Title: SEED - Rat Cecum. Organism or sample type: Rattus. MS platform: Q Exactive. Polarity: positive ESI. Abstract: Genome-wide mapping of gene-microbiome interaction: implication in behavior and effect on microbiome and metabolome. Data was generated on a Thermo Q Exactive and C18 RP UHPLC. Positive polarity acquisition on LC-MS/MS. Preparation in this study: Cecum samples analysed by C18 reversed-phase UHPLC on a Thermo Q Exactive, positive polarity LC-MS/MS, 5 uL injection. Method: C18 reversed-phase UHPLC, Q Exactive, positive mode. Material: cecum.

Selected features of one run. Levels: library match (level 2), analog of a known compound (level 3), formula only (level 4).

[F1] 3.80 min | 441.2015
145.0283 = 260 "C9H5O2+"
177.0546 = 999 "C10H9O3+ feruloyl acylium"
178.0590 = 46
265.1550 = 278 "C14H21N2O3+ (piece *NCCCCNC(=O)C=Cc1ccc(O)c(OC)c1)"
-> [M+H]+ of C24H28N2O6: Diferuloyl putrescine, COc1cc(C=CC(=O)NCCCCNC(=O)C=Cc2ccc(O)c(OC)c2)ccc1O. Class: Cinnamic acids and derivatives. Estimated probability 0.94.
Structure candidates for C24H28N2O6 [M+H]+, most likely first: 0.94 Diferuloyl putrescine, COc1cc(C=CC(=O)NCCCCNC(=O)C=Cc2ccc(O)c(OC)c2)ccc1O; 0.06 something else

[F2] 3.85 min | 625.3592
55.0548 = 51 "C4H7+"
83.0859 = 67 "C6H11+"
151.1121 = 33
180.1024 = 70 "C10H14NO2+"
219.2183 = 38
225.0102 = 42
257.0034 = 43
285.1608 = 59 "C17H21N2O2+"
289.1562 = 37
301.1540 = 312 "C17H21N2O3+"
308.9740 = 52
329.1496 = 138 "C18H21N2O4+"
343.1656 = 233 "C19H23N2O4+"
344.1726 = 999 "C19H24N2O4+•"
345.1768 = 46
368.9933 = 39
468.2498 = 864 "C26H34N3O5+"
469.2567 = 65
593.3350 = 281 "C33H45N4O6+ loss of CH4O"
-> Ion C34H49N4O7+, likely [M+H]+ of C34H48N4O7; structure open. Class: Tetrapyrroles and derivatives. Estimated probability 0.97.

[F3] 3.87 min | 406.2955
93.0699 = 70 "C7H9+"
107.0848 = 55 "C8H11+"
119.0856 = 65 "C9H11+"
133.1012 = 59 "C10H13+"
159.1161 = 54 "C12H15+"
199.1470 = 67
245.7245 = 44
353.2485 = 63 "C24H33O2+ loss of 2 H2O + NH3"
388.2843 = 402 "C24H38NO3+ loss of H2O"
406.2965 = 999 "C24H40NO4+ (precursor)"
-> The ion is C24H40NO4+. Class: Steroids and steroid derivatives. Estimated probability 0.99.
Structure candidates for C24H39NO4 [M+H]+, most likely first: 0.26 CC(CCC(=O)O)C1CCC2C3NC(=O)CC4CC(O)CCC4(C)C3CCC12C; 0.13 CC(CCC(=O)O)C1CCC2C3C(O)CC4CC(N)CCC4(C)C3CC(=O)C12C; 0.13 CC(CCC(=O)O)C1CCC2C3CCC4CC(O)CCC4(C)C3CC(=O)NC12C; 0.07 CC(CCC(=O)O)C1CCC2C3C(=NO)CC4CC(O)CCC4(C)C3CCC12C; 0.05 CC(CCC(=O)O)C1CCC2C1(C)CCC1C3(C)CCC(O)CC3CC(=O)C12N; 0.36 something else

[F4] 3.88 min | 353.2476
81.0700 = 53 "C6H9+"
93.0698 = 66 "C7H9+"
95.0857 = 64 "C7H11+"
101.0598 = 41 "C5H9O2+"
105.0701 = 50 "C8H9+"
121.1008 = 66 "C9H13+"
133.1010 = 59 "C10H13+"
145.1015 = 82 "C11H13+"
157.1016 = 227 "C12H13+"
159.1169 = 195 "C12H15+"
161.1323 = 42 "C12H17+"
169.1014 = 52 "C13H13+"
171.1168 = 46 "C13H15+"
197.1326 = 61 "C15H17+"
201.1629 = 41 "C15H21+"
211.1478 = 152 "C16H19+"
225.1629 = 51 "C17H21+"
227.1420 = 44 "C16H19O+"
252.1846 = 56
317.2275 = 69 "C24H29+ loss of 2 H2O"
335.2358 = 370 "C24H31O+ loss of H2O"
353.2480 = 999 "C24H33O2+ (precursor)"
-> Best ion formula, uncertain: C24H33O2+. May be an in-source fragment. Estimated probability 0.87.

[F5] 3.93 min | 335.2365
81.0699 = 36 "C6H9+"
93.0700 = 57 "C7H9+"
95.0852 = 66 "C7H11+"
105.0699 = 67 "C8H9+"
107.0854 = 35 "C8H11+"
133.1012 = 27 "C10H13+"
145.1012 = 35 "C11H13+"
157.1010 = 65 "C12H13+"
159.1173 = 34 "C12H15+"
197.1326 = 28 "C15H17+"
199.1476 = 61 "C15H19+"
209.1325 = 71 "C16H17+"
211.1483 = 31 "C16H19+"
213.1636 = 54 "C16H21+"
221.1312 = 35
223.1476 = 73 "C17H19+"
235.1500 = 28
275.1794 = 29 "C21H23+ loss of C3H8O"
279.1736 = 54 "C20H23O+ loss of C4H8"
307.2393 = 45
317.2266 = 188 "C24H29+ loss of H2O"
335.2365 = 999 "C24H31O+ (precursor)"
-> Best ion formula, uncertain: C24H31O+. Estimated probability 0.57. Co-elutes with F4, which gives this ion as a fragment: possibly formed in the source.

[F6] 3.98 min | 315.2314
81.0700 = 113 "C6H9+"
91.0539 = 63 "C7H7+"
93.0694 = 135 "C7H9+"
95.0852 = 90 "C7H11+"
105.0700 = 135 "C8H9+"
107.0861 = 201 "C8H11+"
109.1011 = 214 "C8H13+"
121.1011 = 95 "C9H13+"
131.0855 = 92 "C10H11+"
133.1012 = 200 "C10H13+"
145.1012 = 121 "C11H13+"
147.1166 = 388 "C11H15+"
149.0951 = 67 "C10H13O+"
151.1115 = 74 "C10H15O+"
159.1170 = 256 "C12H15+"
175.1109 = 110 "C12H15O+"
177.1270 = 63 "C12H17O+"
269.1899 = 69 "C19H25O+ loss of C2H6O"
279.2107 = 225 "C21H27+ loss of 2 H2O"
297.1872 = 122
297.2209 = 521 "C21H29O+ loss of H2O"
315.2314 = 999 "C21H31O2+ (precursor)"
-> The ion is C21H31O2+. Class: Steroids and steroid derivatives. Estimated probability 1.00.

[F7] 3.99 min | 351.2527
81.0701 = 270 "C6H9+"
93.0699 = 364 "C7H9+"
95.0855 = 494 "C7H11+"
105.0699 = 277 "C8H9+"
107.0855 = 631 "C8H11+"
109.1014 = 258 "C8H13+"
119.0857 = 333 "C9H11+"
121.1012 = 284 "C9H13+"
133.1012 = 426 "C10H13+"
135.1168 = 337 "C10H15+"
145.1015 = 388 "C11H13+"
147.1170 = 699 "C11H15+"
157.1012 = 245 "C12H13+"
159.1165 = 436 "C12H15+"
161.1328 = 244 "C12H17+"
171.1170 = 241 "C13H15+"
185.1322 = 243 "C14H17+"
209.1326 = 228
279.2101 = 393
297.2212 = 847 "C21H29O+ loss of 3 H2O"
315.2318 = 999 "C21H31O2+ loss of 2 H2O"
333.2436 = 503 "C21H33O3+ loss of H2O"
-> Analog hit: aphidicolin | CC1(CO)C(O)CCC2(C)C1CCC1CC3CC12CCC3(O)CO | [M+H-H2O]+ | delta +30.0106 | +CH2O. Ion formula C21H35O4+. The scaffold is a hypothesis.

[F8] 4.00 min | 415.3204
67.0547 = 72 "C5H7+"
81.0701 = 71 "C6H9+"
95.0854 = 73 "C7H11+"
107.0854 = 170 "C8H11+"
109.1013 = 219 "C8H13+"
119.0853 = 50 "C9H11+"
121.1013 = 79 "C9H13+"
143.0857 = 59 "C11H11+"
145.1010 = 228 "C11H13+"
157.1011 = 49 "C12H13+"
159.1171 = 186 "C12H15+"
161.1322 = 55 "C12H17+"
171.1169 = 145 "C13H15+"
199.1467 = 57
213.1636 = 67 "C16H21+"
251.1786 = 83
253.1948 = 168 "C19H25+"
271.2049 = 76 "C19H27O+"
379.3002 = 344 "C27H39O+ loss of 2 H2O"
397.3101 = 486 "C27H41O2+ loss of H2O"
398.3157 = 62
415.3192 = 999 "C27H43O3+ (precursor)"
-> The ion is C27H43O3+. Class: Steroids and steroid derivatives. Estimated probability 1.00.

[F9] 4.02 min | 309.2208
81.0700 = 30 "C6H9+"
95.0858 = 34 "C7H11+"
105.0695 = 26 "C8H9+"
107.0853 = 59 "C8H11+"
109.1006 = 26 "C8H13+"
157.1013 = 25 "C12H13+"
159.1167 = 42 "C12H15+"
183.1169 = 36 "C14H15+"
185.1328 = 41 "C14H17+"
197.1318 = 42 "C15H17+"
199.1484 = 30 "C15H19+"
209.1322 = 71 "C16H17+"
225.1643 = 33 "C17H21+ loss of C5H8O"
235.1490 = 86 "C18H19+ loss of C4H10O"
249.1629 = 24 "C19H21+ loss of C3H8O"
251.1789 = 97 "C19H23+ loss of C3H6O"
253.1958 = 75 "C19H25+ loss of C3H4O"
263.0815 = 95
281.0920 = 85
281.2261 = 139 "C21H29+ loss of CO"
291.2107 = 214 "C22H27+ loss of H2O"
309.2208 = 999 "C22H29O+ (precursor)"
-> The ion is C22H29O+. This ion alone may not settle the call. Estimated probability 0.91.

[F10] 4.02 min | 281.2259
56.9766 = 20
76.0987 = 20
81.0699 = 37 "C6H9+"
91.0539 = 19 "C7H7+"
97.1118 = 18
114.9779 = 19
119.0853 = 36 "C9H11+"
121.1010 = 24 "C9H13+"
133.1011 = 37 "C10H13+"
145.1012 = 39 "C11H13+"
155.0856 = 23 "C12H11+"
159.1167 = 50 "C12H15+"
171.1171 = 77 "C13H15+"
173.1327 = 36 "C13H17+"
185.1320 = 147 "C14H17+ loss of C7H12"
197.1324 = 39 "C15H17+ loss of C6H12"
199.1473 = 108 "C15H19+ loss of C6H10"
211.1477 = 84 "C16H19+ loss of C5H10"
225.1634 = 88 "C17H21+ loss of C4H8"
239.1804 = 44
253.1946 = 21 "C19H25+ loss of C2H4"
281.2258 = 999 "C21H29+ (precursor)"
-> The ion is C21H29+. Estimated probability 0.99.

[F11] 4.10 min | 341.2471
81.0702 = 69 "C6H9+"
95.0855 = 118 "C7H11+"
105.0697 = 56 "C8H9+"
107.0853 = 58 "C8H11+"
109.1008 = 44 "C8H13+"
119.0855 = 45 "C9H11+"
121.1010 = 126 "C9H13+"
133.1009 = 69 "C10H13+"
145.1014 = 80 "C11H13+"
147.1169 = 72 "C11H15+"
157.1016 = 55 "C12H13+"
159.1166 = 181 "C12H15+"
161.1327 = 61 "C12H17+"
173.1327 = 60 "C13H17+"
185.1321 = 62 "C14H17+"
187.1483 = 45 "C14H19+"
199.1476 = 76 "C15H19+"
213.1636 = 46 "C16H21+"
254.2038 = 55 "C19H26+•"
281.2246 = 75
323.2360 = 139 "C23H31O+ loss of H2O"
341.2479 = 999 "C23H33O2+ (precursor)"
-> Ion C23H33O2+, likely [M+H-2H2O]+ of C23H36O4; structure open. Class: Steroids and steroid derivatives. Estimated probability 0.82.
Structure candidates for C23H36O4 [M+H-2H2O]+, most likely first: 0.08 CC(CC(=O)O)C1CCC2C3C=CC4CC(O)CCC4(C)C3CC(O)C12C; 0.03 CC(CC(=O)O)C1C=CC2C3C(O)CC4CC(O)CCC4(C)C3CCC12C (in silico); 0.89 something else

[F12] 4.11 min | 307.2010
83.0857 = 48 "C6H11+"
122.0963 = 349 "C8H12N+"
126.0914 = 78 "C7H12NO+"
164.1069 = 107 "C10H14NO+"
182.1175 = 999 "C10H16NO2+"
183.1208 = 47
247.1804 = 174 "C15H23N2O+ loss of C2H4O2"
307.2014 = 84 "C17H27N2O3+ (precursor)"
-> Best ion formula, uncertain: C17H27N2O3+. Estimated probability 0.51.

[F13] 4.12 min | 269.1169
107.0490 = 39
121.0647 = 34
157.0608 = 30
175.0752 = 999 "C11H11O2+ loss of C6H6O"
176.0790 = 35
251.1068 = 320 "C17H15O2+ loss of H2O"
269.1169 = 579 "C17H17O3+ (precursor)"
-> The ion is C17H17O3+. Estimated probability 1.00.

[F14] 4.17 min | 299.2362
81.0700 = 111 "C6H9+"
95.0854 = 132 "C7H11+"
105.0699 = 51 "C8H9+"
107.0492 = 241 "C7H7O+"
109.1012 = 61 "C8H13+"
121.1012 = 140 "C9H13+"
133.0646 = 167 "C9H9O+"
133.1009 = 103 "C10H13+"
135.1168 = 129 "C10H15+"
145.1014 = 58 "C11H13+"
147.1169 = 109 "C11H15+"
159.1167 = 65 "C12H15+"
161.1326 = 59 "C12H17+"
171.1169 = 50 "C13H15+"
173.1319 = 57 "C13H17+"
175.1483 = 61 "C13H19+"
185.1325 = 99 "C14H17+"
199.1479 = 43 "C15H19+"
211.1480 = 47 "C16H19+ loss of C5H12O"
271.2420 = 56 "C20H31+ loss of CO"
281.2260 = 354 "C21H29+ loss of H2O"
299.2360 = 999 "C21H31O+ (precursor)"
-> The ion is C21H31O+. Class: Steroids and steroid derivatives. Estimated probability 1.00.

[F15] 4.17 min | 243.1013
105.0699 = 124 "C8H9+"
107.0491 = 511 "C7H7O+ hydroxybenzyl"
123.0439 = 791 "C7H7O2+"
124.0474 = 33
133.0647 = 999 "C9H9O+"
134.0680 = 37
149.0597 = 53 "C9H9O2+ (piece *C1COc2cc(O)ccc2C1)"
243.1015 = 75 "C15H15O3+ (precursor)"
-> [M+H]+, C15H14O3, Oc1ccc(C2COc3cc(O)ccc3C2)cc1, Equol [level 2]. Compound class: Phenylpropanoids and polyketides > Isoflavonoids.

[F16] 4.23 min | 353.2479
81.0699 = 85 "C6H9+"
95.0854 = 46 "C7H11+"
105.0699 = 39 "C8H9+"
119.0853 = 33 "C9H11+"
131.0857 = 41 "C10H11+"
133.1009 = 43 "C10H13+"
143.0858 = 87 "C11H11+"
145.1008 = 37 "C11H13+"
147.1167 = 35 "C11H15+"
157.1015 = 204 "C12H13+"
159.1169 = 159 "C12H15+"
173.1319 = 40 "C13H17+"
183.1170 = 35 "C14H15+"
185.1329 = 43 "C14H17+"
197.1323 = 34 "C15H17+"
199.1484 = 89 "C15H19+"
209.1332 = 38 "C16H17+"
211.1476 = 136 "C16H19+"
237.1645 = 34 "C18H21+"
293.2233 = 33
335.2349 = 174
353.2495 = 999 "C24H33O2+ (precursor)"
-> The ion is C24H33O2+. Class: Steroids and steroid derivatives. May be an in-source fragment. Estimated probability 0.99.

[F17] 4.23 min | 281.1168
105.0699 = 42 "C8H9+"
107.0490 = 61 "C7H7O+"
133.0647 = 999 "C9H9O+"
134.0680 = 49
149.0597 = 96 "C9H9O2+"
245.0958 = 68 "C18H13O+ loss of 2 H2O"
263.1064 = 168 "C18H15O2+ loss of H2O"
281.1168 = 197 "C18H17O3+ (precursor)"
-> The ion is C18H17O3+. Class: Furanoid lignans. Estimated probability 0.98.
Structure candidates for C18H18O4 [M+H-H2O]+, most likely first: 0.30 Enterolactone, O=C1OCC(Cc2cccc(O)c2)C1Cc1cccc(O)c1; 0.70 something else

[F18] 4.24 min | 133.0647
79.0544 = 33 "C6H7+ loss of C3H2O"
91.0541 = 44 "C7H7+ loss of C2H2O"
103.0543 = 21 "C8H7+ loss of CH2O"
105.0699 = 503 "C8H9+ loss of CO"
106.0731 = 24
133.0647 = 999 "C9H9O+ (precursor)"
-> The ion is C9H9O+. Estimated probability 1.00.

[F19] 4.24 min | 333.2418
81.0700 = 164 "C6H9+"
93.0699 = 145 "C7H9+"
95.0854 = 136 "C7H11+"
105.0698 = 84 "C8H9+"
107.0855 = 188 "C8H11+"
119.0857 = 90 "C9H11+"
121.1010 = 109 "C9H13+"
131.0855 = 106 "C10H11+"
133.1013 = 122 "C10H13+"
135.1171 = 160 "C10H15+"
145.1010 = 94 "C11H13+"
147.1171 = 125 "C11H15+"
149.1323 = 190 "C11H17+"
159.1167 = 110 "C12H15+"
161.1328 = 190 "C12H17+"
171.1169 = 87 "C13H15+"
175.1480 = 88 "C13H19+"
185.1324 = 89 "C14H17+"
279.2107 = 110 "C21H27+ loss of 3 H2O"
297.2207 = 133 "C21H29O+ loss of 2 H2O"
315.2328 = 84 "C21H31O2+ loss of H2O"
333.2426 = 999 "C21H33O3+ (precursor)"
-> Ion C21H33O3+, likely [M+H]+ of C21H32O3; structure open. Class: Steroids and steroid derivatives. Estimated probability 0.93.
Structure candidates for C21H32O3 [M+H]+, most likely first: 0.10 CC12CCC3C(CCC4CC(O)CCC43C)C1CC=C2C(=O)CO (in silico); 0.07 Alfaxalone, CC(=O)C1CCC2C3CCC4CC(O)CCC4(C)C3C(=O)CC12C; 0.06 CC(=O)C1=CC(O)C2C3CCC4CC(O)CCC4(C)C3CCC12C; 0.04 CC(=O)C1CC2C3CCC4CC(O)CCC4(C)C3CCC2(C)C1=O; 0.03 CC(=O)C12OC1CC1C3CCC4CC(O)CCC4(C)C3CCC12C; 0.70 something else

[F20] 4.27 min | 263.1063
91.0543 = 29 "C7H7+"
107.0491 = 30 "C7H7O+"
119.0489 = 69 "C8H7O+"
131.0491 = 27 "C9H7O+"
133.1000 = 13
135.0439 = 88 "C8H7O2+"
151.0759 = 27
169.0650 = 53 "C12H9O+ loss of C6H6O"
216.1461 = 18
217.1013 = 95 "C17H13+ loss of CH2O2"
220.0890 = 22
233.0958 = 51 "C17H13O+ loss of CH2O"
235.1120 = 136 "C17H15O+ loss of CO"
244.1414 = 61
245.0963 = 441 "C18H13O+ loss of H2O"
245.1211 = 17
246.0998 = 22
248.0825 = 112 "C17H12O2+•"
249.0874 = 21
261.0908 = 24
261.2892 = 14
263.1063 = 999 "C18H15O2+ (precursor)"
-> The ion is C18H15O2+. Estimated probability 1.00.

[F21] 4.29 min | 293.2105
67.0545 = 358 "C5H7+"
69.0702 = 171 "C5H9+"
71.0495 = 142 "C4H7O+"
79.0545 = 192 "C6H7+"
81.0700 = 486 "C6H9+"
83.0855 = 121 "C6H11+"
93.0699 = 309 "C7H9+"
95.0856 = 392 "C7H11+"
97.0649 = 79 "C6H9O+"
105.0700 = 120 "C8H9+"
107.0855 = 235 "C8H11+"
109.1011 = 235 "C8H13+"
119.0858 = 139 "C9H11+"
121.1010 = 227 "C9H13+"
133.1013 = 182 "C10H13+"
135.1166 = 77 "C10H15+"
145.1012 = 73 "C11H13+"
151.1117 = 197 "C10H15O+"
153.0907 = 135 "C9H13O2+"
168.1019 = 212
275.2010 = 327 "C18H27O2+ loss of H2O"
293.2105 = 999 "C18H29O3+ (precursor)"
-> The ion is C18H29O3+. Class: Fatty Acyls. Estimated probability 1.00.

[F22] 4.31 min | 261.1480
93.0697 = 88 "C7H9+"
99.0441 = 353 "C5H7O2+"
101.0594 = 152 "C5H9O2+"
105.0698 = 94 "C8H9+"
109.0648 = 83 "C7H9O+"
119.0859 = 134 "C9H11+"
133.1008 = 452 "C10H13+"
135.0803 = 124 "C9H11O+"
147.0804 = 417 "C10H11O+"
155.0858 = 91 "C12H11+"
159.0801 = 272 "C11H11O+"
159.1160 = 79 "C12H15+"
161.0962 = 77 "C11H13O+"
171.1172 = 87 "C13H15+ loss of C3H6O3"
183.1170 = 234 "C14H15+ loss of C2H6O3"
187.1111 = 80 "C13H15O+ loss of C3H6O2"
199.1118 = 283 "C14H15O+ loss of C2H6O2"
201.1266 = 289 "C14H17O+ loss of C2H4O2"
215.1430 = 516 "C15H19O+ loss of CH2O2"
225.1278 = 320 "C16H17O+ loss of 2 H2O"
243.1372 = 999 "C16H19O2+ loss of H2O"
261.1472 = 787 "C16H21O3+ (precursor)"
-> The ion is C16H21O3+. Estimated probability 1.00.

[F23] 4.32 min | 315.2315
81.0700 = 144 "C6H9+"
93.0697 = 75 "C7H9+"
95.0855 = 102 "C7H11+"
105.0698 = 70 "C8H9+"
107.0857 = 238 "C8H11+"
119.0856 = 125 "C9H11+"
121.1014 = 83 "C9H13+"
123.1161 = 60 "C9H15+"
135.1164 = 81 "C10H15+"
145.1013 = 96 "C11H13+"
147.1169 = 109 "C11H15+"
149.1323 = 63 "C11H17+"
159.1172 = 102 "C12H15+"
175.1115 = 74 "C12H15O+"
187.1476 = 76 "C14H19+"
211.1485 = 66 "C16H19+"
215.1786 = 56 "C16H23+"
251.0947 = 64
253.1937 = 88
279.2103 = 126 "C21H27+ loss of 2 H2O"
297.2208 = 140 "C21H29O+ loss of H2O"
315.2320 = 999 "C21H31O2+ (precursor)"
-> The ion is C21H31O2+. Estimated probability 1.00.
Structure candidates, most likely first: 0.44 Alfaxalone, CC(=O)C1CCC2C3CCC4CC(O)CCC4(C)C3C(=O)CC12C as [M+H-H2O]+; 0.08 21-Hydroxypregnenolone, CC12CCC(O)CC1=CCC1C2CCC2(C)C(C(=O)CO)CCC12 as [M+H-H2O]+; 0.07 CC(=O)C1=CC(O)C2C3CCC4CC(O)CCC4(C)C3CCC12C as [M+H-H2O]+; 0.07 CC(=O)C12OC1CC1C3CCC4CC(O)CCC4(C)C3CCC12C as [M+H-H2O]+; 0.06 16-Dehydropregnenolone, CC(=O)C1=CCC2C3CC=C4CC(O)CCC4(C)C3CCC12C as [M+H]+; 0.28 something else

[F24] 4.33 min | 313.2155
69.0201 = 30
79.0544 = 34
81.0700 = 39
107.0852 = 33
119.0855 = 999 "C9H11+"
133.1011 = 52 "C10H13+"
145.1014 = 139 "C11H13+"
146.0707 = 32
157.1012 = 66 "C12H13+"
159.1167 = 44 "C12H15+"
159.8475 = 31
171.1172 = 145 "C13H15+"
185.1330 = 45 "C14H17+"
199.1480 = 66 "C15H19+"
267.0931 = 41
313.2158 = 309 "C21H29O2+ (precursor)"
-> The ion is C21H29O2+. Estimated probability 0.95.

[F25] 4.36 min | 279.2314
67.0546 = 575 "C5H7+"
69.0702 = 269 "C5H9+"
79.0543 = 111 "C6H7+"
81.0700 = 896 "C6H9+"
83.0856 = 88 "C6H11+"
93.0699 = 251 "C7H9+"
95.0855 = 999 "C7H11+"
105.0698 = 209 "C8H9+"
107.0854 = 279 "C8H11+"
109.1011 = 621 "C8H13+"
121.1009 = 356 "C9H13+"
123.1168 = 113 "C9H15+"
131.0854 = 90 "C10H11+"
133.1012 = 101 "C10H13+"
135.1168 = 301 "C10H15+"
137.1323 = 120 "C10H17+"
147.1167 = 108 "C11H15+"
159.1172 = 91
161.1324 = 105 "C12H17+"
243.2098 = 105 "C18H27+ loss of 2 H2O"
261.2206 = 359 "C18H29O+ loss of H2O"
279.2330 = 998 "C18H31O2+ (precursor)"
-> The ion is C18H31O2+. Class: Fatty Acyls. Estimated probability 1.00.
